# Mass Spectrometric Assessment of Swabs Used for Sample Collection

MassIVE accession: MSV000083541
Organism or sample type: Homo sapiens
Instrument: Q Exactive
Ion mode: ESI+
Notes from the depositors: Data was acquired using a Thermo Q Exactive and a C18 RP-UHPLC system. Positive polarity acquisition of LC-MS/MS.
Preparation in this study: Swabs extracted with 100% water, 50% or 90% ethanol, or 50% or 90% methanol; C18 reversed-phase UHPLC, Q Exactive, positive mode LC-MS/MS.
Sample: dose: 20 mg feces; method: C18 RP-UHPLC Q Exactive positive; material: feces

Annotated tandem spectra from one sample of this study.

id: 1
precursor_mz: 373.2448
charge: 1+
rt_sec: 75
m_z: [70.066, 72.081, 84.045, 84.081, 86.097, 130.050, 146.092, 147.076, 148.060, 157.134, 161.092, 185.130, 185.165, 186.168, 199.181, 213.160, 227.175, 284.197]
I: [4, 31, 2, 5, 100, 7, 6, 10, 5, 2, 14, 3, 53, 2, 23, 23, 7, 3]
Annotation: Ion C17H33N4O5+, likely [M+H]+ of C17H32N4O5; structure open. Likely class: Polypeptides.
Ranked candidates for C17H32N4O5 [M+H]+: CCC(C)C(NC(=O)C(N)C(C)C)C(=O)NC(C)C(=O)NC(C)C(=O)O (in silico), p=0.15 | not listed, p=0.85
Peaks: 227.175 C12H23N2O2+ | 213.160 C11H21N2O2+ | 199.181 C11H23N2O+ | 185.165 C10H21N2O+ | 161.092 C6H13N2O3+ | 148.060 C5H10NO4+ | 147.076 C5H11N2O3+ | 146.092 C5H12N3O2+ | 130.050 C5H8NO3+ | 86.097 C5H12N+ | 84.081 C5H10N+ | 72.081 C4H10N+

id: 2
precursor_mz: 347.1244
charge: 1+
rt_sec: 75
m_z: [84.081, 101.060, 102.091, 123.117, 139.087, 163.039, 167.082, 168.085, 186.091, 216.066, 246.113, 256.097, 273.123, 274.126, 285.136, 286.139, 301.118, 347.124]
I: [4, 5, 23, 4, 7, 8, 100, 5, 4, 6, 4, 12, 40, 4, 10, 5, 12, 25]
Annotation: Ion C17H19N2O6+, likely [M+H]+ of C17H18N2O6; structure open.
Peaks: 347.124 C17H19N2O6+ precursor | 301.118 C16H17N2O4+ loss of CH2O2 | 273.123 C15H17N2O3+ loss of C2H2O3 | 256.097 C15H14NO3+ loss of C2H5NO3 | 216.066 C12H10NO3+ | 167.082 C8H11N2O2+ | 163.039 C9H7O3+ | 139.087 C7H11N2O+ | 102.091 C5H12NO+ | 101.060 C5H9O2+ | 84.081 C5H10N+

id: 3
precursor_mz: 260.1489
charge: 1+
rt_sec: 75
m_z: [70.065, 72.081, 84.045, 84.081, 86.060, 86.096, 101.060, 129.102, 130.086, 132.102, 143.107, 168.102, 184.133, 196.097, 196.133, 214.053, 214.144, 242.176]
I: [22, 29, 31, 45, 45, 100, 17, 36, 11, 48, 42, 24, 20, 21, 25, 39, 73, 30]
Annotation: Ion C12H22NO5+, likely [M+H]+ of C12H21NO5; structure open. Likely class: Carboxylic acids and derivatives.
Peaks: 214.144 C11H20NO3+ loss of CH2O2 | 196.133 C11H18NO2+ loss of CH2O2 + H2O | 196.097 C10H14NO3+ loss of C2H8O2 | 184.133 C10H18NO2+ loss of C2H4O3 | 168.102 C9H14NO2+ loss of C3H8O3 | 143.107 C8H15O2+ | 132.102 C6H14NO2+ | 130.086 C6H12NO2+ | 101.060 C5H9O2+ | 86.096 C5H12N+ | 86.060 C4H8NO+ | 84.081 C5H10N+ | 84.045 C4H6NO+ | 72.081 C4H10N+ | 70.065 C4H8N+
